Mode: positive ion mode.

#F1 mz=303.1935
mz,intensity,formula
303.1946,100,C19H27O3+ (precursor)
285.1844,51,C19H25O2+
85.0649,47,C5H9O+
95.0855,34,C7H11+
119.0856,33,C9H11+
81.0700,30,C6H9+
257.1896,29,C18H25O+
121.1012,29,
243.1741,25,C17H23O+
107.0856,23,C8H11+
109.1012,21,C8H13+
133.1011,21,
93.0699,18,C7H9+
123.1168,18,
229.1223,17,
137.0960,16,C9H13O+
147.1168,16,C11H15+
243.1377,16,
-> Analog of 3,8,12,16-tetramethyl-7,18-dioxatricyclo[13.3.0.06,8]octadeca-2,11,15-trien-17-one (CC1=CCCC2(C)OC2CCC(C)=CC2OC(=O)C(C)=C2CC1); mass difference -14.0157, -CH2. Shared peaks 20, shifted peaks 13. That gives C19H26O3 ([M+H]+). The scaffold is a hypothesis. Retention time: 4.9 min.

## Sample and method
Organism: Homo sapiens
Instrument: Q Exactive
Sample metadata: method: C18 positive ESI, Q Exactive; extract: ethanol-water (9:1); clinical group: healthy; material: feces
Study: Amerindians UrbanizationGradient
